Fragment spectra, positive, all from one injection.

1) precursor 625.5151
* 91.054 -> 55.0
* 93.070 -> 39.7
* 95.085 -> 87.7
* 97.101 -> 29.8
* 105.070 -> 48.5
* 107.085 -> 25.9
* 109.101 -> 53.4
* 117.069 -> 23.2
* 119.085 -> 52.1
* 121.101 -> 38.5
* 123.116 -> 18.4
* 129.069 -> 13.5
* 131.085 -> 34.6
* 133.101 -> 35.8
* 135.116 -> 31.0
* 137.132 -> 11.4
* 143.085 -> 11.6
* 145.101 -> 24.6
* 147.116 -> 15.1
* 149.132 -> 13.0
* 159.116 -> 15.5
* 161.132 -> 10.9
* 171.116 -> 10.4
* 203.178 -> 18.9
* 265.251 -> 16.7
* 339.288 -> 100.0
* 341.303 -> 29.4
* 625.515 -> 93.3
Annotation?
Likely formula C41H70O5 ([M+H-H2O]+, ion C41H69O4+). Likely class: Glycerolipids. Observed at 39.9 min.
Fragment ions: 91.054: C7H7+ | 93.070: C7H9+ | 95.085: C7H11+ | 97.101: C7H13+ | 105.070: C8H9+ | 107.085: C8H11+ | 109.101: C8H13+ | 117.069: C9H9+ | 119.085: C9H11+ | 121.101: C9H13+ | 123.116: C9H15+ | 129.069: C10H9+ | 131.085: C10H11+ | 133.101: C10H13+ | 135.116: C10H15+ | 137.132: C10H17+ | 143.085: C11H11+ | 145.101: C11H13+ | 147.116: C11H15+ | 149.132: C11H17+ | 159.116: C12H15+ | 161.132: C12H17+ | 171.116: C13H15+ | 203.178: C15H23+ | 265.251: C18H33O+ | 339.288: C21H39O3+ | 341.303: C21H41O3+ | 625.515: precursor

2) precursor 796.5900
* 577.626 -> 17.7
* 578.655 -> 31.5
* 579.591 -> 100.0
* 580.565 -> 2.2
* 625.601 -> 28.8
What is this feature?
Unassigned. Observed at 43.7 min.

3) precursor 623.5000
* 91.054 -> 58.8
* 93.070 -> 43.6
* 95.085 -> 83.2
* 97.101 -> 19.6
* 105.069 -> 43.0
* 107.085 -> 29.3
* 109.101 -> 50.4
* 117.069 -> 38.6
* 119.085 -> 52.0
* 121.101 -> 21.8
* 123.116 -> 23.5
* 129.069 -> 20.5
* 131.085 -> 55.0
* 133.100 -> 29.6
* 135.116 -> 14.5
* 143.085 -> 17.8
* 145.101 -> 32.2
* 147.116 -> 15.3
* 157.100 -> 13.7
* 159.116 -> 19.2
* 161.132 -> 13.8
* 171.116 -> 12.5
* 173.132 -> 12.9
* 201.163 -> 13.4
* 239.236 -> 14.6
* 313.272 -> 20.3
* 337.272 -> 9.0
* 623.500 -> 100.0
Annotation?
Likely formula C41H68O5 ([M+H-H2O]+, ion C41H67O4+). Likely class: Glycerolipids. Observed at 34.7 min.
Fragment ions: 91.054: C7H7+ | 93.070: C7H9+ | 95.085: C7H11+ | 97.101: C7H13+ | 105.069: C8H9+ | 107.085: C8H11+ | 109.101: C8H13+ | 117.069: C9H9+ | 119.085: C9H11+ | 121.101: C9H13+ | 123.116: C9H15+ | 129.069: C10H9+ | 131.085: C10H11+ | 133.100: C10H13+ | 135.116: C10H15+ | 143.085: C11H11+ | 145.101: C11H13+ | 147.116: C11H15+ | 157.100: C12H13+ | 159.116: C12H15+ | 161.132: C12H17+ | 171.116: C13H15+ | 173.132: C13H17+ | 201.163: C15H21+ | 239.236: C16H31O+ | 313.272: C19H37O3+ | 337.272: C21H37O3+ | 623.500: precursor

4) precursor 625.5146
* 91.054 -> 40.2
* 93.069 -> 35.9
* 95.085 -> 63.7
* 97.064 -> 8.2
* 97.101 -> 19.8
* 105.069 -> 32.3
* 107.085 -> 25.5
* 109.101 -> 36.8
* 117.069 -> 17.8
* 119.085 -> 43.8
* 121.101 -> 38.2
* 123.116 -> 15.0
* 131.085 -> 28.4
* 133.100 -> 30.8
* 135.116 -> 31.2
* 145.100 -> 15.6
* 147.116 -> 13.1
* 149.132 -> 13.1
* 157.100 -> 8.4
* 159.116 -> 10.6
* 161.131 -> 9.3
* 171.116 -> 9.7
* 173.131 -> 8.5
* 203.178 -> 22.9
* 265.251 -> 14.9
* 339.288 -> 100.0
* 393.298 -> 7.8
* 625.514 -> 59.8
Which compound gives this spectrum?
Likely formula C41H70O5 ([M+H-H2O]+, ion C41H69O4+). Likely class: Glycerolipids. Observed at 37.7 min.
Fragment ions: 91.054: C7H7+ | 93.069: C7H9+ | 95.085: C7H11+ | 97.064: C6H9O+ | 97.101: C7H13+ | 105.069: C8H9+ | 107.085: C8H11+ | 109.101: C8H13+ | 117.069: C9H9+ | 119.085: C9H11+ | 121.101: C9H13+ | 123.116: C9H15+ | 131.085: C10H11+ | 133.100: C10H13+ | 135.116: C10H15+ | 145.100: C11H13+ | 147.116: C11H15+ | 149.132: C11H17+ | 157.100: C12H13+ | 159.116: C12H15+ | 161.131: C12H17+ | 171.116: C13H15+ | 173.131: C13H17+ | 203.178: C15H23+ | 265.251: C18H33O+ | 339.288: C21H39O3+ | 393.298: C24H41O4+ | 625.514: precursor

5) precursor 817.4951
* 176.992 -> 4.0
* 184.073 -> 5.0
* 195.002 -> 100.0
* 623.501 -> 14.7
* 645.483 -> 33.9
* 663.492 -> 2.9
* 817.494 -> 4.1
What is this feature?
Ion formula probably C44H75NaO10P+. Observed at 36.2 min.
Fragment ions: 195.002: C3H9NaO6P+ | 817.494: precursor

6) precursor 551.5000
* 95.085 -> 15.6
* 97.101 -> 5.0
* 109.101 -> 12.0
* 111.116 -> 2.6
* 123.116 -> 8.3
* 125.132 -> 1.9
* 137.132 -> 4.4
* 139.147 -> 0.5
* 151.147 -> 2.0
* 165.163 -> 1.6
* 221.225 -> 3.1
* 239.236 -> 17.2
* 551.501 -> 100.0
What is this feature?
Ion formula C35H67O4+; adduct and structure open. Observed at 42.2 min.
Fragment ions: 95.085: C7H11+ | 97.101: C7H13+ | 109.101: C8H13+ | 111.116: C8H15+ | 123.116: C9H15+ | 125.132: C9H17+ | 137.132: C10H17+ | 151.147: C11H19+ | 165.163: C12H21+ | 221.225: C16H29+ | 239.236: C16H31O+ | 551.501: precursor

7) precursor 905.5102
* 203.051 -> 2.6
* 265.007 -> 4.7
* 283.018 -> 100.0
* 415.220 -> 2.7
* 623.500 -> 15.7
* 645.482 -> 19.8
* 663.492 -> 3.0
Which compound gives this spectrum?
[M+Na]+ of PI 38:6, C47H79O13P. Observed at 35.0 min.
Fragment ions: 265.007: C6H11NaO8P+ | 283.018: C6H13NaO9P+

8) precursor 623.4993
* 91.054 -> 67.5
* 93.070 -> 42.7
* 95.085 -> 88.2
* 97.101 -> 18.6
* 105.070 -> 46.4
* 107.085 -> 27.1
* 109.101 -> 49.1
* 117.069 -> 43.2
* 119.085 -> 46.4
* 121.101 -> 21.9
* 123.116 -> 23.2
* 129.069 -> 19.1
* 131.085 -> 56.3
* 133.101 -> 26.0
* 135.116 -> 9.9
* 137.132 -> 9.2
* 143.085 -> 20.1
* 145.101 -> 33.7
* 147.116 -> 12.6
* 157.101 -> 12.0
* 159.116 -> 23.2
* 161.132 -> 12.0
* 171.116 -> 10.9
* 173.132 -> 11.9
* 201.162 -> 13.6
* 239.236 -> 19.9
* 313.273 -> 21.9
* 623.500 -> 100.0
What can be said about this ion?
Likely formula C41H68O5 ([M+H-H2O]+, ion C41H67O4+). Likely class: Glycerolipids. Observed at 35.8 min.
Fragment ions: 91.054: C7H7+ | 93.070: C7H9+ | 95.085: C7H11+ | 97.101: C7H13+ | 105.070: C8H9+ | 107.085: C8H11+ | 109.101: C8H13+ | 117.069: C9H9+ | 119.085: C9H11+ | 121.101: C9H13+ | 123.116: C9H15+ | 129.069: C10H9+ | 131.085: C10H11+ | 133.101: C10H13+ | 135.116: C10H15+ | 137.132: C10H17+ | 143.085: C11H11+ | 145.101: C11H13+ | 147.116: C11H15+ | 157.101: C12H13+ | 159.116: C12H15+ | 161.132: C12H17+ | 171.116: C13H15+ | 173.132: C13H17+ | 201.162: C15H21+ | 239.236: C16H31O+ | 313.273: C19H37O3+ | 623.500: precursor

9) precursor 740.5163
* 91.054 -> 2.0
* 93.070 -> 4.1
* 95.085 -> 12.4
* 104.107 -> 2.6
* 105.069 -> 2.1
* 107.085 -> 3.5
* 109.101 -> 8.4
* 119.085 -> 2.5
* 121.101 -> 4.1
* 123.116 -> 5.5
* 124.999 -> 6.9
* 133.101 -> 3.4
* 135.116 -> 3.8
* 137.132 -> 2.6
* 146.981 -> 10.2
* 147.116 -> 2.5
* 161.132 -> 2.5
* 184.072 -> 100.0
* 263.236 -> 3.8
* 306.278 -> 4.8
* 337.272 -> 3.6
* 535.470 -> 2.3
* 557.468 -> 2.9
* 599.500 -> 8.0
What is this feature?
Ion formula C41H75NO8P+; adduct and structure open. Observed at 47.3 min.
Fragment ions: 93.070: C7H9+ | 95.085: C7H11+ | 109.101: C8H13+ | 121.101: C9H13+ | 123.116: C9H15+ | 124.999: C2H6O4P+ | 184.072: C5H15NO4P+ | 306.278: C20H36NO+ | 599.500: C39H67O4+

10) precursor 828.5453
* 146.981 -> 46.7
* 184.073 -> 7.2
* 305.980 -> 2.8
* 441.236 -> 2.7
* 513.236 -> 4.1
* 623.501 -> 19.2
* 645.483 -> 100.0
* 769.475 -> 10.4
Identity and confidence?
Likely formula C46H80NO8P ([M+Na]+, ion C46H80NNaO8P+). Likely class: Glycerophospholipids. Observed at 48.0 min.
Fragment ions: 146.981: C2H5NaO4P+ | 513.236: C27H39NaO6P+ | 769.475: C43H71NaO8P+

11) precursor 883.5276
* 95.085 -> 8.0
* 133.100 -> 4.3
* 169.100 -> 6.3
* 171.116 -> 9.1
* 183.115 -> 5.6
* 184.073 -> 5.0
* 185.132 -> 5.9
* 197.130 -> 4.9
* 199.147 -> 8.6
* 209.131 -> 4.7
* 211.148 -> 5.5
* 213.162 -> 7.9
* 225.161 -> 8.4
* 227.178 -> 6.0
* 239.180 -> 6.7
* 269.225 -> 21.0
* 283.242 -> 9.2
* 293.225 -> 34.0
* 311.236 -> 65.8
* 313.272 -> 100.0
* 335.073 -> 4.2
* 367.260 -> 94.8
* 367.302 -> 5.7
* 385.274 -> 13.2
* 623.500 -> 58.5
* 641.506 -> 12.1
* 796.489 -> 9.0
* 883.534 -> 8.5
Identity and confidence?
[M+H]+ of PI 38:6, C47H79O13P. Observed at 34.8 min.
Fragment ions: 95.085: C7H11+ | 133.100: C10H13+ | 169.100: C13H13+ | 171.116: C13H15+ | 185.132: C14H17+ | 197.130: C8H22O3P+ | 199.147: C15H19+ | 209.131: C16H17+ | 211.148: C16H19+ | 213.162: C16H21+ | 225.161: C10H26O3P+ | 227.178: C17H23+ | 269.225: C20H29+ | 283.242: C21H31+ | 293.225: C22H29+ | 311.236: C22H31O+ | 313.272: C19H37O3+ | 335.073: C9H20O11P+ | 385.274: C25H37O3+ | 641.506: C41H70O3P+ | 883.534: precursor

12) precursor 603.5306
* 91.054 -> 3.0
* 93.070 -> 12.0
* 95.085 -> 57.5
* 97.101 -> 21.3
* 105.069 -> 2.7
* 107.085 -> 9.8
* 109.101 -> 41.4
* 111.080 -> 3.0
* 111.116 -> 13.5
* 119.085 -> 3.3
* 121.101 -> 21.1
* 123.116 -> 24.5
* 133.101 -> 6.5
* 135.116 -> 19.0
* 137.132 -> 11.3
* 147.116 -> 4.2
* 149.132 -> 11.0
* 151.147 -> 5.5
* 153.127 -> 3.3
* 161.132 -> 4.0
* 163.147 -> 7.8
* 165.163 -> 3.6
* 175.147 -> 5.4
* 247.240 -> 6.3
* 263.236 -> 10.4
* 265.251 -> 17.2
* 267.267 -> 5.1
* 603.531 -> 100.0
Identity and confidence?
Likely formula C39H72O5 ([M+H-H2O]+, ion C39H71O4+). Likely class: Glycerolipids. Observed at 44.3 min.
Fragment ions: 91.054: C7H7+ | 93.070: C7H9+ | 95.085: C7H11+ | 97.101: C7H13+ | 105.069: C8H9+ | 107.085: C8H11+ | 109.101: C8H13+ | 111.080: C7H11O+ | 111.116: C8H15+ | 119.085: C9H11+ | 121.101: C9H13+ | 123.116: C9H15+ | 133.101: C10H13+ | 135.116: C10H15+ | 137.132: C10H17+ | 147.116: C11H15+ | 149.132: C11H17+ | 151.147: C11H19+ | 153.127: C10H17O+ | 161.132: C12H17+ | 163.147: C12H19+ | 165.163: C12H21+ | 175.147: C13H19+ | 247.240: C18H31+ | 263.236: C18H31O+ | 265.251: C18H33O+ | 267.267: C18H35O+ | 603.531: precursor

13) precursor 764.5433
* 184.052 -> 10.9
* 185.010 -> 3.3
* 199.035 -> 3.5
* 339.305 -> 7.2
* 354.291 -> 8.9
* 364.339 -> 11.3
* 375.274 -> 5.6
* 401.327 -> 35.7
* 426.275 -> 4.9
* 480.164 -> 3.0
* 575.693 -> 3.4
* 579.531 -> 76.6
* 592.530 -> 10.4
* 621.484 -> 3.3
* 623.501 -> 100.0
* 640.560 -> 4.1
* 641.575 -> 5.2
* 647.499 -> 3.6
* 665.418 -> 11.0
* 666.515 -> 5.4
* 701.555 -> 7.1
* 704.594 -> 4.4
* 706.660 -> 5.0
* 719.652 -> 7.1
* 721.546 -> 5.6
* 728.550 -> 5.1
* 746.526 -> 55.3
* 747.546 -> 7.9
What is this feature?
Level 3: PS 34:0 | C40H78NO10P | [M+H]+. Sum composition; the individual chains are not resolved. Observed at 40.1 min.
Fragment ions: 375.274: C20H39O6+ | 579.531: C37H71O4+ | 592.530: C37H70NO4+ | 623.501: C34H72O7P+

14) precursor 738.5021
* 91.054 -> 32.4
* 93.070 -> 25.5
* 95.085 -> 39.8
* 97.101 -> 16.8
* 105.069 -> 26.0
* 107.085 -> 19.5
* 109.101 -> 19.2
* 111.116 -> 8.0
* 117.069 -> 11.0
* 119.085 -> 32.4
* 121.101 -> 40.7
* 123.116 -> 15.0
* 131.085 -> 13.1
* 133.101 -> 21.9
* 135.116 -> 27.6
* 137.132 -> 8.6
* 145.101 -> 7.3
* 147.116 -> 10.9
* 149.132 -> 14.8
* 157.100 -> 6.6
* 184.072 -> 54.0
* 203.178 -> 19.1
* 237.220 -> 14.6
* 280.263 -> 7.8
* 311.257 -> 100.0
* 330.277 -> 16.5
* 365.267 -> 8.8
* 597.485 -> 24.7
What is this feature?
Ion formula C41H73NO8P+; adduct and structure open. Likely class: Glycerophospholipids. Observed at 44.9 min.
Fragment ions: 91.054: C7H7+ | 93.070: C7H9+ | 95.085: C7H11+ | 97.101: C7H13+ | 105.069: C8H9+ | 107.085: C8H11+ | 109.101: C8H13+ | 111.116: C8H15+ | 117.069: C9H9+ | 119.085: C9H11+ | 121.101: C9H13+ | 123.116: C9H15+ | 131.085: C10H11+ | 133.101: C10H13+ | 135.116: C10H15+ | 137.132: C10H17+ | 145.101: C11H13+ | 147.116: C11H15+ | 149.132: C11H17+ | 157.100: C12H13+ | 184.072: C5H15NO4P+ | 203.178: C15H23+ | 237.220: C16H29O+ | 280.263: C18H34NO+ | 311.257: C19H35O3+ | 330.277: C22H36NO+ | 365.267: C22H37O4+ | 597.485: C39H65O4+

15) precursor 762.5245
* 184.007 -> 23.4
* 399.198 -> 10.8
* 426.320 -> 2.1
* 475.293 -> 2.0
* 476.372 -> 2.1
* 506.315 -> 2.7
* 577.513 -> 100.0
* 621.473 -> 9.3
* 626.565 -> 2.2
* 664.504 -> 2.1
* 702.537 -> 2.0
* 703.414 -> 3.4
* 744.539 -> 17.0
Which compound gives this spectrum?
Lipid: PS 34:1 (C40H76NO10P, [M+H]+). Observed at 35.1 min.
Fragment ions: 621.473: C37H65O7+

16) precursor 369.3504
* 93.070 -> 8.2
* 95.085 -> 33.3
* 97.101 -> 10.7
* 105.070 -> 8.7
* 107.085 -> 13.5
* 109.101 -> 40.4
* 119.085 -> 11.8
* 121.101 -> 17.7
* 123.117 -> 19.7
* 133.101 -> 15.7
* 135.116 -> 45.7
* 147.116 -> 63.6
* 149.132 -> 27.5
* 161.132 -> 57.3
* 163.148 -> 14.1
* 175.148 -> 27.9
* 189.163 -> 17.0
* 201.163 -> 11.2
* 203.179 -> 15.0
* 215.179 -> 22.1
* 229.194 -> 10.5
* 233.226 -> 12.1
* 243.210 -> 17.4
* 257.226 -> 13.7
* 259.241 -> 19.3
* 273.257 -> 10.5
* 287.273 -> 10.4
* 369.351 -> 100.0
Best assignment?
Ion formula C27H45+; adduct and structure open. Likely class: Steroids and steroid derivatives. Observed at 46.8 min.
Fragment ions: 93.070: C7H9+ | 95.085: C7H11+ | 97.101: C7H13+ | 105.070: C8H9+ | 107.085: C8H11+ | 109.101: C8H13+ | 119.085: C9H11+ | 121.101: C9H13+ | 123.117: C9H15+ | 133.101: C10H13+ | 135.116: C10H15+ | 147.116: C11H15+ | 149.132: C11H17+ | 161.132: C12H17+ | 163.148: C12H19+ | 175.148: C13H19+ | 189.163: C14H21+ | 201.163: C15H21+ | 203.179: C15H23+ | 215.179: C16H23+ | 229.194: C17H25+ | 233.226: C17H29+ | 243.210: C18H27+ | 257.226: C19H29+ | 259.241: C19H31+ | 273.257: C20H33+ | 287.273: C21H35+ | 369.351: precursor

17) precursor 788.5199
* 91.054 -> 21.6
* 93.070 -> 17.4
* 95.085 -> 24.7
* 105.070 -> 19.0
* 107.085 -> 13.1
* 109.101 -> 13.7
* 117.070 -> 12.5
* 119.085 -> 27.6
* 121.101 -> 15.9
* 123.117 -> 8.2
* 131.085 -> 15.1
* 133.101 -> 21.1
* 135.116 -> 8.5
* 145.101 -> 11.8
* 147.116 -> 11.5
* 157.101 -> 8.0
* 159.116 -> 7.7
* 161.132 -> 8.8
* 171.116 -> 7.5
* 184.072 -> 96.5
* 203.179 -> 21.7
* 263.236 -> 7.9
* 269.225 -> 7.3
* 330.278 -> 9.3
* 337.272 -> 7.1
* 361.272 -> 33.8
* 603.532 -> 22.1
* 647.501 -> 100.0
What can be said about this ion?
Ion formula C45H75NO8P+; adduct and structure open. Likely class: Glycerophospholipids. Observed at 45.7 min.
Fragment ions: 91.054: C7H7+ | 93.070: C7H9+ | 95.085: C7H11+ | 105.070: C8H9+ | 107.085: C8H11+ | 109.101: C8H13+ | 117.070: C9H9+ | 119.085: C9H11+ | 121.101: C9H13+ | 123.117: C9H15+ | 131.085: C10H11+ | 133.101: C10H13+ | 135.116: C10H15+ | 145.101: C11H13+ | 147.116: C11H15+ | 157.101: C12H13+ | 159.116: C12H15+ | 161.132: C12H17+ | 171.116: C13H15+ | 184.072: C5H15NO4P+ | 203.179: C15H23+ | 263.236: C18H31O+ | 269.225: C20H29+ | 330.278: C22H36NO+ | 337.272: C21H37O3+ | 361.272: C23H37O3+ | 603.532: C39H71O4+ | 647.501: C43H67O4+

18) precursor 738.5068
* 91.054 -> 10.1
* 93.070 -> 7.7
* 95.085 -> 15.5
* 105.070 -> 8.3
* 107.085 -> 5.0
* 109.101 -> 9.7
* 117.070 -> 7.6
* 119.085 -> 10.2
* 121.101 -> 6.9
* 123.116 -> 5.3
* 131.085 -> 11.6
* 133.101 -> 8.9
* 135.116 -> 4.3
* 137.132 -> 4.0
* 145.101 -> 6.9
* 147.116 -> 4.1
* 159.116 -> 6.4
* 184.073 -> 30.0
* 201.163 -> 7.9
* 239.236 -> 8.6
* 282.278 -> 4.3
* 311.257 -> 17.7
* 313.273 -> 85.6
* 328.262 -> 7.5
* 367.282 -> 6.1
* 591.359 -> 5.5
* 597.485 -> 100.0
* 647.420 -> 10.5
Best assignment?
Ion formula C41H73NO8P+; adduct and structure open. Likely class: Glycerophospholipids. Observed at 46.3 min.
Fragment ions: 91.054: C7H7+ | 93.070: C7H9+ | 95.085: C7H11+ | 105.070: C8H9+ | 107.085: C8H11+ | 109.101: C8H13+ | 117.070: C9H9+ | 119.085: C9H11+ | 121.101: C9H13+ | 123.116: C9H15+ | 131.085: C10H11+ | 133.101: C10H13+ | 135.116: C10H15+ | 137.132: C10H17+ | 145.101: C11H13+ | 147.116: C11H15+ | 159.116: C12H15+ | 184.073: C5H15NO4P+ | 201.163: C15H21+ | 239.236: C16H31O+ | 282.278: C18H36NO+ | 311.257: C19H35O3+ | 313.273: C19H37O3+ | 328.262: C22H34NO+ | 367.282: C22H39O4+ | 597.485: C39H65O4+

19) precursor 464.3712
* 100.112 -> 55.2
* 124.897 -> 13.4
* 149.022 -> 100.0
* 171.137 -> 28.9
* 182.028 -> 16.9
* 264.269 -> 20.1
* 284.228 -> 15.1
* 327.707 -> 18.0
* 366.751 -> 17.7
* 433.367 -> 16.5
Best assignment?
Ion formula C28H50NO4+; adduct and structure open. Observed at 33.4 min.
Fragment ions: 149.022: C8H5O3+ | 171.137: C10H19O2+ | 264.269: C18H34N+

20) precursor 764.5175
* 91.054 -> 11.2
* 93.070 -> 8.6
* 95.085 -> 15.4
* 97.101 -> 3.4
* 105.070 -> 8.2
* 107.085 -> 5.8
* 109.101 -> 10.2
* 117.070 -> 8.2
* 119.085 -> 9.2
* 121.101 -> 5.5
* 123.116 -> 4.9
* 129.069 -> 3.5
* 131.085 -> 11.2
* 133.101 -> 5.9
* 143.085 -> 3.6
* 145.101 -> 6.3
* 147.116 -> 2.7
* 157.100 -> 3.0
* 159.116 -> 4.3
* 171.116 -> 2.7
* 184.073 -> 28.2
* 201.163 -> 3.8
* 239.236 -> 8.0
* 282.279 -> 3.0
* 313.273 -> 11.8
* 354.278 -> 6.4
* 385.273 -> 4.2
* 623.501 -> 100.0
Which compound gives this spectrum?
Ion formula C43H75NO8P+; adduct and structure open. Observed at 49.2 min.
Fragment ions: 91.054: C7H7+ | 93.070: C7H9+ | 95.085: C7H11+ | 105.070: C8H9+ | 107.085: C8H11+ | 109.101: C8H13+ | 117.070: C9H9+ | 119.085: C9H11+ | 121.101: C9H13+ | 123.116: C9H15+ | 131.085: C10H11+ | 133.101: C10H13+ | 145.101: C11H13+ | 159.116: C12H15+ | 184.073: C5H15NO4P+ | 239.236: C16H31O+ | 313.273: C19H37O3+ | 354.278: C24H36NO+ | 385.273: C25H37O3+ | 623.501: C41H67O4+

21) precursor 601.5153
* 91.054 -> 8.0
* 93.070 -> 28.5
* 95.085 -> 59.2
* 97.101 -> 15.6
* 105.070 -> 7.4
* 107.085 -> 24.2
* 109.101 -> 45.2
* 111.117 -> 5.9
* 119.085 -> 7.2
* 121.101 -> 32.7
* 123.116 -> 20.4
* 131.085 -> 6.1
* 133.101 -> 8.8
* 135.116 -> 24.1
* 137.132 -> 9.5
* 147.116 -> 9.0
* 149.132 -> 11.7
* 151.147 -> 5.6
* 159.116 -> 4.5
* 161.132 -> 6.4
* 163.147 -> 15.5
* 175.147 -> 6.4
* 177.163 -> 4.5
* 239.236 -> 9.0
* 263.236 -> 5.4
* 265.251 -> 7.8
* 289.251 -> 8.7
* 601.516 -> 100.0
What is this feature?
Likely formula C39H70O5 ([M+H-H2O]+, ion C39H69O4+). Likely class: Glycerolipids. Observed at 40.7 min.
Fragment ions: 91.054: C7H7+ | 93.070: C7H9+ | 95.085: C7H11+ | 97.101: C7H13+ | 105.070: C8H9+ | 107.085: C8H11+ | 109.101: C8H13+ | 111.117: C8H15+ | 119.085: C9H11+ | 121.101: C9H13+ | 123.116: C9H15+ | 131.085: C10H11+ | 133.101: C10H13+ | 135.116: C10H15+ | 137.132: C10H17+ | 147.116: C11H15+ | 149.132: C11H17+ | 151.147: C11H19+ | 159.116: C12H15+ | 161.132: C12H17+ | 163.147: C12H19+ | 175.147: C13H19+ | 177.163: C13H21+ | 239.236: C16H31O+ | 263.236: C18H31O+ | 265.251: C18H33O+ | 289.251: C20H33O+ | 601.516: precursor

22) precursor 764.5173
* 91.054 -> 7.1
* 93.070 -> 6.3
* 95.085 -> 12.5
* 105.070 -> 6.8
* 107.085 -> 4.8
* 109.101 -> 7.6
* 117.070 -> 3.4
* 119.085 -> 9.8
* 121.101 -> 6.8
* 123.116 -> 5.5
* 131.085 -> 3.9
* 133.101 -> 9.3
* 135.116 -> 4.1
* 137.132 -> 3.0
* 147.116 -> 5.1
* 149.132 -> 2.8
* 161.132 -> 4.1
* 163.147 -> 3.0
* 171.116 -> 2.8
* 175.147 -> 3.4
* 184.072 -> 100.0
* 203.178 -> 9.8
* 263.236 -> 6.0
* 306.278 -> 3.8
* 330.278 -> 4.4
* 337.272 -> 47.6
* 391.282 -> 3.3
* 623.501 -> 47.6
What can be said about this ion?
Ion formula C43H75NO8P+; adduct and structure open. Observed at 46.4 min.
Fragment ions: 91.054: C7H7+ | 93.070: C7H9+ | 95.085: C7H11+ | 105.070: C8H9+ | 107.085: C8H11+ | 109.101: C8H13+ | 119.085: C9H11+ | 121.101: C9H13+ | 123.116: C9H15+ | 133.101: C10H13+ | 135.116: C10H15+ | 147.116: C11H15+ | 161.132: C12H17+ | 184.072: C5H15NO4P+ | 203.178: C15H23+ | 263.236: C18H31O+ | 330.278: C22H36NO+ | 337.272: C21H37O3+ | 623.501: C41H67O4+

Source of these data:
Source: Mus musculus
MS platform: LTQ Orbitrap Velos
Sample metadata: time: 4 days; material: lung; method: lipidomics LC-MS/MS positive mode, LTQ Orbitrap Velos
Project: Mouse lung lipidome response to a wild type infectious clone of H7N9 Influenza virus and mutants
